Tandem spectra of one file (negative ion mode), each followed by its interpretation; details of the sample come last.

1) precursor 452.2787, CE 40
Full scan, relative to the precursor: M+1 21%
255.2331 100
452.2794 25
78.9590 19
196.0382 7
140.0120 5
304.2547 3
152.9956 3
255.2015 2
Lipid: LPE 16:0 (C21H44NO7P, [M-H]-). Eluted at 1.8 min.
Fragment ions: 78.9590 O3P-; 140.0120 C2H7NO4P-; 196.0382 C5H11NO5P-; 255.2331 C16H31O2-; 452.2794 C21H43NO7P- (precursor)

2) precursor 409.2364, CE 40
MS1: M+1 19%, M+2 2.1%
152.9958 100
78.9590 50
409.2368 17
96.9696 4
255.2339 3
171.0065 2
Ion formula C19H38O7P-; adduct and structure open. Estimated probability 1.00. Eluted at 1.8 min.
Fragment ions: 78.9590 O3P-; 96.9696 H2O4P-; 152.9958 C3H6O5P-; 409.2368 C19H38O7P- (precursor)

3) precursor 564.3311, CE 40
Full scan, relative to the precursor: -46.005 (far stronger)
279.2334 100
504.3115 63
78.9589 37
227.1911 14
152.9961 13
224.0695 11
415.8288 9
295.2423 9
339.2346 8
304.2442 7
Fragments are those of a lysophosphatidylcholine. Mass fits LPC 18:2, C26H50NO7P, as [M+HCOO]-. Double-bond position and branching are not determined. Eluted at 1.9 min.
Fragment ions: 78.9589 O3P-; 152.9961 C3H6O5P-; 224.0695 C7H15NO5P-; 279.2334 C18H31O2-; 295.2423 C22H31-

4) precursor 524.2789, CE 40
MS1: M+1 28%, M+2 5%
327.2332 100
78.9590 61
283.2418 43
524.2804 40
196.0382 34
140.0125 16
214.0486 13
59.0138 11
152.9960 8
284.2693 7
[M-H]- of LPE 22:6, C27H44NO7P (rule-based lipid annotation). Eluted at 1.7 min.
Fragment ions: 59.0138 C2H3O2-; 78.9590 O3P-; 140.0125 C2H7NO4P-; 152.9960 C3H6O5P-; 196.0382 C5H11NO5P-; 214.0486 C5H13NO6P-; 327.2332 C22H31O2-; 524.2804 C27H43NO7P- (precursor)

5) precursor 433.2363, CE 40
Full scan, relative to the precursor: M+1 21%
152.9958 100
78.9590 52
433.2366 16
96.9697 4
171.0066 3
Ion formula C21H38O7P-; adduct and structure open. Estimated probability 1.00. Eluted at 1.8 min.
Fragment ions: 78.9590 O3P-; 152.9958 C3H6O5P-; 433.2366 C21H38O7P- (precursor)

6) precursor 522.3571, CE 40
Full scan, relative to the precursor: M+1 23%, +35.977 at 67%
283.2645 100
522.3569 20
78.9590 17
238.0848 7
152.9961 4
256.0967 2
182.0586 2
Ion formula C26H53NO7P-; adduct and structure open. Estimated probability 1.00. Eluted at 1.8 min.
Fragment ions: 78.9590 O3P-; 152.9961 C3H6O5P-; 238.0848 C8H17NO5P-; 283.2645 C18H35O2-; 522.3569 C26H53NO7P- (precursor)

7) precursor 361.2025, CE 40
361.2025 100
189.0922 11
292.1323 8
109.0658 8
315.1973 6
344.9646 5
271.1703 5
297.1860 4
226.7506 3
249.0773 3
Ion formula C21H29O5-; adduct and structure open. Estimated probability 0.98. Eluted at 1.5 min.
Fragment ions: 109.0658 C7H9O-; 189.0922 C12H13O2-; 249.0773 C13H13O5-; 271.1703 C18H23O2- (C3H6O3 lost); 292.1323 C16H20O5-•; 297.1860 C20H25O2- (CH2O2 + H2O lost); 315.1973 C20H27O3- (CH2O2 lost); 361.2025 C21H29O5- (precursor)

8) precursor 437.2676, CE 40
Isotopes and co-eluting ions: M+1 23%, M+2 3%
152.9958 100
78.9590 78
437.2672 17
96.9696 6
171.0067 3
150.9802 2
[M-H]- of LPA 18:0, C21H43O7P; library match, given at the level the spectrum supports. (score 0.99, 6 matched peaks). Eluted at 1.8 min.
Fragment ions: 78.9590 O3P-; 96.9696 H2O4P-; 150.9802 C3H4O5P-; 152.9958 C3H6O5P-; 171.0067 C3H8O6P-; 437.2672 C21H42O7P- (precursor)

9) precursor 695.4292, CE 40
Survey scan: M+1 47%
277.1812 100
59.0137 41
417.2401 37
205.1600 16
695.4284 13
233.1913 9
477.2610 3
[M-H]- of Antioxidant 697 (C40H60N2O8); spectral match. CC(C)(C)c1cc(CCC(=O)OCCNC(=O)C(=O)NCCOC(=O)CCc2cc(C(C)(C)C)c(O)c(C(C)(C)C)c2)cc(C(C)(C)C)c1O. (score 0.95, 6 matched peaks). Eluted at 1.5 min.
Fragment ions: 59.0137 C2H3O2- acetate or sugar cross-ring ion; 205.1600 C14H21O-; 233.1913 C16H25O-; 277.1812 C17H25O3-; 417.2401 C23H33N2O5-; 477.2610 C25H37N2O7-; 695.4284 C40H59N2O8- (precursor)

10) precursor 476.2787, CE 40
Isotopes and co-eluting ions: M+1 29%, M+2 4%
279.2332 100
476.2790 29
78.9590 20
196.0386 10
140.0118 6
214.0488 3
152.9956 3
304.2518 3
LPE 18:2, C23H44NO7P, [M-H]-; lysophosphatidylethanolamine by its class-specific fragments. Eluted at 1.9 min.
Fragment ions: 78.9590 O3P-; 140.0118 C2H7NO4P-; 196.0386 C5H11NO5P-; 279.2332 C18H31O2-; 476.2790 C23H43NO7P- (precursor)

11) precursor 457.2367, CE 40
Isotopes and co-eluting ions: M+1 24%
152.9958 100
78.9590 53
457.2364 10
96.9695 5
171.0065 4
Ion formula C23H38O7P-; adduct and structure open. Estimated probability 0.98. Eluted at 1.8 min.
Fragment ions: 78.9590 O3P-; 96.9695 H2O4P-; 152.9958 C3H6O5P-; 457.2364 C23H38O7P- (precursor)

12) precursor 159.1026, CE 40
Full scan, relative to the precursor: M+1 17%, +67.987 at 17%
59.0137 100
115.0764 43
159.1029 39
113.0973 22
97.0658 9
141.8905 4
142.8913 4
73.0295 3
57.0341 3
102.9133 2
Ion formula C8H15O3-; adduct and structure open. Estimated probability 0.99. Eluted at 1.7 min.
Fragment ions: 59.0137 C2H3O2-; 97.0658 C6H9O- (C2H6O2 lost); 113.0973 C7H13O- (CH2O2 lost); 115.0764 C6H11O2- (C2H4O lost); 159.1029 C8H15O3- (precursor)

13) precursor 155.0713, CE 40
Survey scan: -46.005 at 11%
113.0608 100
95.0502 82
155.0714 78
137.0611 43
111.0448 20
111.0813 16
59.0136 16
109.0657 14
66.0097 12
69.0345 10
Ion formula C8H11O3-; adduct and structure open. Estimated probability 1.00. Eluted at 1.8 min.
Fragment ions: 59.0136 C2H3O2- (C6H8O lost); 69.0345 C4H5O- (C4H6O2 lost); 95.0502 C6H7O- (C2H4O2 lost); 109.0657 C7H9O- (CH2O2 lost); 111.0448 C6H7O2- (C2H4O lost); 111.0813 C7H11O- (CO2 lost); 113.0608 C6H9O2- (C2H2O lost); 137.0611 C8H9O2- (H2O lost); 155.0714 C8H11O3- (precursor)

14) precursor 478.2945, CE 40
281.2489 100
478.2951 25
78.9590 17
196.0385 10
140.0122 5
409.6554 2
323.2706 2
LPE 18:1, C23H46NO7P, [M-H]-; lysophosphatidylethanolamine by its class-specific fragments. Eluted at 1.6 min.
Fragment ions: 78.9590 O3P-; 140.0122 C2H7NO4P-; 196.0385 C5H11NO5P-; 281.2489 C18H33O2-; 478.2951 C23H45NO7P- (precursor)

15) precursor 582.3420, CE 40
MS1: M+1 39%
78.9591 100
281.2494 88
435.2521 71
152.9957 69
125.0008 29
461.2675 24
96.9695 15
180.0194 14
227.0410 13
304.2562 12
The ion is best explained as C27H53NO10P-. Eluted at 1.6 min.
Fragment ions: 78.9591 O3P-; 96.9695 H2O4P-; 125.0008 C2H6O4P-; 152.9957 C3H6O5P-; 281.2494 C18H33O2-; 435.2521 C21H40O7P-; 461.2675 C23H42O7P-

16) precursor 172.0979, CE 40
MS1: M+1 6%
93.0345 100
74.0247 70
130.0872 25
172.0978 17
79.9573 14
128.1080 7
Ion C8H14NO3-, likely [M-H]- of C8H15NO3; structure open. Estimated probability 0.99. Eluted at 1.8 min.
Ranked candidates for C8H15NO3 [M-H]-: N-acetyl-l-leucine, CC(=O)NC(CC(C)C)C(=O)O: 38%; N-acetyl-d-norleucine, CCCCC(NC(C)=O)C(=O)O: 9%; N-Acetyl-allo-isoleucine, CCC(C)C(NC(C)=O)C(=O)O: 8%; not listed: 45%
Fragment ions: 74.0247 C2H4NO2- (C6H10O lost); 93.0345 C6H5O- (C2H9NO2 lost); 128.1080 C7H14NO- (CO2 lost); 130.0872 C6H12NO2- (C2H2O lost); 172.0978 C8H14NO3- (precursor)

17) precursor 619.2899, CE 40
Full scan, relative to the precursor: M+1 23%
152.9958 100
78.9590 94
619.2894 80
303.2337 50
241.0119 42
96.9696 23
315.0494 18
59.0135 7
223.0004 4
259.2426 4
Fragments are those of a lysophosphatidylinositol. Mass fits LPI 20:4, C29H49O12P, as [M-H]-. Eluted at 1.6 min.
Fragment ions: 59.0135 C2H3O2-; 78.9590 O3P-; 96.9696 H2O4P-; 152.9958 C3H6O5P-; 223.0004 C6H8O7P-; 241.0119 C6H10O8P-; 303.2337 C20H31O2-; 315.0494 C9H16O10P-; 619.2894 C29H48O12P- (precursor)

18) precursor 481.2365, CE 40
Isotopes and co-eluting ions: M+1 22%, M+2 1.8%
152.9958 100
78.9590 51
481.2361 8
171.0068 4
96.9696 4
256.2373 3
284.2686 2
Ion formula C25H38O7P-; adduct and structure open. Estimated probability 0.97. Eluted at 1.8 min.
Fragment ions: 78.9590 O3P-; 152.9958 C3H6O5P-; 171.0068 C3H8O6P-; 481.2361 C25H38O7P- (precursor)

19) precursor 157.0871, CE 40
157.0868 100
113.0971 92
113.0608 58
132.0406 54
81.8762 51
Ion C8H13O3-, likely [M-H]- of C8H14O3; structure open. Estimated probability 0.91. Eluted at 1.5 min.
Fragment ions: 113.0608 C6H9O2- (C2H4O lost); 113.0971 C7H13O- (CO2 lost); 157.0868 C8H13O3- (precursor)

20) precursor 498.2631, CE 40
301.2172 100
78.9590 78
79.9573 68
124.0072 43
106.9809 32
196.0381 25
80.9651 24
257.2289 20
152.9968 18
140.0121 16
Ion formula C25H41NO7P-; adduct and structure open. Estimated probability 0.99. Eluted at 1.8 min.
Fragment ions: 78.9590 O3P-; 140.0121 C2H7NO4P-; 152.9968 C3H6O5P-; 196.0381 C5H11NO5P-; 301.2172 C20H29O2-

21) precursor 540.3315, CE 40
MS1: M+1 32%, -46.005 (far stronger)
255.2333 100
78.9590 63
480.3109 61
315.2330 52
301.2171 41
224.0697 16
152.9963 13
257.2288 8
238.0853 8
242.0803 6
lysophosphatidylcholine; LPC 16:0; C24H50NO7P; [M+HCOO]-. The spectrum gives chain length, not branching or attachment site. Eluted at 1.9 min.
Fragment ions: 78.9590 O3P-; 152.9963 C3H6O5P-; 224.0697 C7H15NO5P-; 238.0853 C8H17NO5P-; 242.0803 C7H17NO6P-; 255.2333 C16H31O2-; 480.3109 C23H47NO7P- (C2H4O2 lost)

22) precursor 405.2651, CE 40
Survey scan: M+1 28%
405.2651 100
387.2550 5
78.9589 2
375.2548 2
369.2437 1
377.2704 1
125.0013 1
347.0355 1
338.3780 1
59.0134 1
Ion C24H37O5-, likely [M-H]- of C24H38O5; structure open. Estimated probability 0.96. Eluted at 1.7 min.
Ranked candidates for C24H38O5 [M-H]-: CC(CCC(=O)O)C1CCC2C3C(O)C(=O)C4CC(O)CCC4(C)C3CCC12C: 12%; not listed: 88%
Fragment ions: 59.0134 C2H3O2-; 369.2437 C24H33O3- (2 H2O lost); 375.2548 C23H35O4- (CH2O lost); 377.2704 C23H37O4- (CO lost); 387.2550 C24H35O4- (H2O lost); 405.2651 C24H37O5- (precursor)

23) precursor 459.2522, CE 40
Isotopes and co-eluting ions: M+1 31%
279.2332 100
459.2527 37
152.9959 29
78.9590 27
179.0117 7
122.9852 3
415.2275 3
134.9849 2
Best ion formula, uncertain: C23H40O7P-. Estimated probability 0.50. Eluted at 1.8 min.
Fragment ions: 78.9590 O3P-; 152.9959 C3H6O5P-; 179.0117 C5H8O5P-; 279.2332 C18H31O2-; 459.2527 C23H40O7P- (precursor)

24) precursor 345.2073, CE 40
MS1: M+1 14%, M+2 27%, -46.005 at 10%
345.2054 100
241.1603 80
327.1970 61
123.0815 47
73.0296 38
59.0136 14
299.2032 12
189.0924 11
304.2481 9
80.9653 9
Tentative: Corticosterone (C21H30O4, [M-H]-), CC12CCC(=O)C=C1CCC1C2C(O)CC2(C)C(C(=O)CO)CCC12, or a close isomer. Eluted at 1.7 min.
Fragment ions: 59.0136 C2H3O2-; 73.0296 C3H5O2-; 123.0815 C8H11O-; 189.0924 C12H13O2-; 241.1603 C17H21O-; 327.1970 C21H27O3- (H2O lost); 345.2054 C21H29O4- (precursor)

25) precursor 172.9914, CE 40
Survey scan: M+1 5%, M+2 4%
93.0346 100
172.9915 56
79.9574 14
C6H6O4S, seen as [M-H]-; assigned to Phenylsulfate, O=S(=O)(O)Oc1ccccc1. Estimated probability 0.94. Eluted at 1.9 min.
Ranked candidates for C6H6O4S [M-H]-: Phenylsulfate, O=S(=O)(O)Oc1ccccc1: 94%; not listed: 6%
Fragment ions: 93.0346 C6H5O- (SO3 lost); 172.9915 C6H5O4S- (precursor)

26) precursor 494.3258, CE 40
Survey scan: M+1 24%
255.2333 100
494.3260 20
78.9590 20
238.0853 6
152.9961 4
Ion formula C24H49NO7P-; adduct and structure open. Estimated probability 0.99. Eluted at 1.8 min.
Fragment ions: 78.9590 O3P-; 238.0853 C8H17NO5P-; 255.2333 C16H31O2-; 494.3260 C24H49NO7P- (precursor)

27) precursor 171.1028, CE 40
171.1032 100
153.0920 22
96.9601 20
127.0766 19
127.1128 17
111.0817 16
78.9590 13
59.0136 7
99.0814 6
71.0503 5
Ion formula C9H15O3-; adduct and structure open. May be an in-source fragment. Estimated probability 1.00. Eluted at 1.7 min.
Fragment ions: 59.0136 C2H3O2-; 71.0503 C4H7O-; 99.0814 C6H11O- (C3H4O2 lost); 111.0817 C7H11O- (C2H4O2 lost); 127.0766 C7H11O2- (C2H4O lost); 127.1128 C8H15O- (CO2 lost); 153.0920 C9H13O2- (H2O lost); 171.1032 C9H15O3- (precursor)

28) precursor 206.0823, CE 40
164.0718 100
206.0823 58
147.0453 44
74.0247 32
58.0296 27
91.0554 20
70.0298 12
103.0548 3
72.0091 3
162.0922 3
[M-H]-, C11H13NO3, CC(=O)NC(Cc1ccccc1)C(=O)O, N-acetylphenylalanine [level 2]. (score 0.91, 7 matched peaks). Eluted at 1.8 min.
Fragment ions: 58.0296 C2H4NO-; 70.0298 C3H4NO-; 72.0091 C2H2NO2-; 91.0554 C7H7-; 147.0453 C9H7O2- (C2H5NO lost); 162.0922 C10H12NO- (CO2 lost); 164.0718 C9H10NO2- (C2H2O lost); 206.0823 C11H12NO3- (precursor)

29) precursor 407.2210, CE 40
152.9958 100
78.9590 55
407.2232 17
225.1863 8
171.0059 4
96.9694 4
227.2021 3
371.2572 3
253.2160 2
Lipid LPA 16:1 (C19H37O7P, [M-H]-); chains and positions are not fixed. Estimated probability 0.95. Eluted at 1.8 min.
Fragment ions: 78.9590 O3P-; 152.9958 C3H6O5P-; 225.1863 C14H25O2-; 407.2232 C19H36O7P- (precursor)

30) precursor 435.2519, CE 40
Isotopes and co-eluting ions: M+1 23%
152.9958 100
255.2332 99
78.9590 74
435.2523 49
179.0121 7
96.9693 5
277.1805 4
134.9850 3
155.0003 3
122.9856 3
Ion formula C21H40O7P-; adduct and structure open. Estimated probability 1.00. Eluted at 1.8 min.
Fragment ions: 78.9590 O3P-; 96.9693 H2O4P-; 152.9958 C3H6O5P-; 179.0121 C5H8O5P-; 255.2332 C16H31O2-; 435.2523 C21H40O7P- (precursor)

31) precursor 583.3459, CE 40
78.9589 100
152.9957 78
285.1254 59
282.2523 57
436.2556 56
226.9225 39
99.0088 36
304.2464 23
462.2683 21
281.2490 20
No annotation. Eluted at 1.7 min.

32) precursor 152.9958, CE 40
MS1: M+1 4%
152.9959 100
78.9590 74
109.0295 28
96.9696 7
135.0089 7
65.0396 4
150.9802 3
Ion formula C3H6O5P-; adduct and structure open. May be an in-source fragment. Estimated probability 1.00. Eluted at 1.9 min.
Fragment ions: 78.9590 O3P- (C3H6O2 lost); 96.9696 H2O4P- (C3H4O lost); 152.9959 C3H6O5P- (precursor)

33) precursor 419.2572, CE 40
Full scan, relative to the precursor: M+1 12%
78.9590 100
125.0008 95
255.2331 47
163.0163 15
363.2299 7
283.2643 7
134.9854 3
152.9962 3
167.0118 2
Best ion formula, uncertain: C21H40O6P-. Estimated probability 0.58. Eluted at 1.8 min.
Fragment ions: 78.9590 O3P-; 125.0008 C2H6O4P-; 163.0163 C5H8O4P-; 255.2331 C16H31O2-; 283.2643 C18H35O2-; 363.2299 C18H36O5P- (C3H4O lost)

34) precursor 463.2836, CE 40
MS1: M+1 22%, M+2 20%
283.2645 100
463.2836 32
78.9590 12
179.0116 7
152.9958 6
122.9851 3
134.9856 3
Ion C23H44O7P-, likely [M-H]- of C23H45O7P; structure open. Estimated probability 0.96. Eluted at 1.8 min.
Fragment ions: 78.9590 O3P-; 152.9958 C3H6O5P-; 179.0116 C5H8O5P-; 283.2645 C18H35O2-; 463.2836 C23H44O7P- (precursor)

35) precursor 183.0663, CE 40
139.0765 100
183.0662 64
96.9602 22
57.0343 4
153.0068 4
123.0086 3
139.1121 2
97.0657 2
Ion C9H11O4-, likely [M-H]- of C9H12O4; structure open. Estimated probability 0.94. Eluted at 1.9 min.
Fragment ions: 57.0343 C3H5O-; 139.0765 C8H11O2- (CO2 lost); 183.0662 C9H11O4- (precursor)

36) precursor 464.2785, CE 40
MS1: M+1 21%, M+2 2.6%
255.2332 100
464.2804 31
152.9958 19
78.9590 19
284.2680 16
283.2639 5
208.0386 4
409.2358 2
Ion C22H43NO7P-, likely [M-H]- of C22H44NO7P; structure open. Likely class: Glycerophospholipids. Estimated probability 0.76. Eluted at 1.8 min.
Fragment ions: 78.9590 O3P-; 152.9958 C3H6O5P-; 208.0386 C6H11NO5P-; 255.2332 C16H31O2-; 283.2639 C18H35O2-; 464.2804 C22H43NO7P- (precursor)

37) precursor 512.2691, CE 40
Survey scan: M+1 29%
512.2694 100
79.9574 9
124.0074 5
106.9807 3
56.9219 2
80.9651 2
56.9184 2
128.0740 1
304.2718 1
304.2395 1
Ion C26H42NO7S-, likely [M-H]- of C26H43NO7S; structure open. Estimated probability 0.94. Eluted at 1.5 min.
Ranked candidates for C26H43NO7S [M-H]-: CC(C=CC(=O)NCCS(=O)(=O)O)C1CCC2C3C(O)C(O)C4CC(O)CCC4(C)C3CCC12C: 9%; CC(CCC(=O)NCCS(=O)(=O)O)C1CCC2C3C(O)C=C4CC(O)CCC4(C)C3CC(O)C12C (in silico): 4%; not listed: 87%
Fragment ions: 80.9651 HO3S-; 106.9807 C2H3O3S-; 124.0074 C2H6NO3S-; 512.2694 C26H42NO7S- (precursor)

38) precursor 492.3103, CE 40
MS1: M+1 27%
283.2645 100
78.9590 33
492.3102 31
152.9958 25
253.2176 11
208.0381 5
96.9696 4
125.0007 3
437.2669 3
C24H47NO7P- fits the precursor and fragments; [M-H]- of C24H48NO7P. Structure not assigned. Eluted at 1.8 min.
Fragment ions: 78.9590 O3P-; 152.9958 C3H6O5P-; 208.0381 C6H11NO5P-; 253.2176 C16H29O2-; 283.2645 C18H35O2-; 492.3102 C24H47NO7P- (precursor)

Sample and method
MS platform: Thermo Q Exactive HF-X Orbitrap
Method: negative ion data-dependent MS/MS
Run type: pooled QC
Sample: chromatography: HILIC; SeQuant ZIC- pHILIC (150 x 2.1mm,5um); material: Blood (serum)
Study: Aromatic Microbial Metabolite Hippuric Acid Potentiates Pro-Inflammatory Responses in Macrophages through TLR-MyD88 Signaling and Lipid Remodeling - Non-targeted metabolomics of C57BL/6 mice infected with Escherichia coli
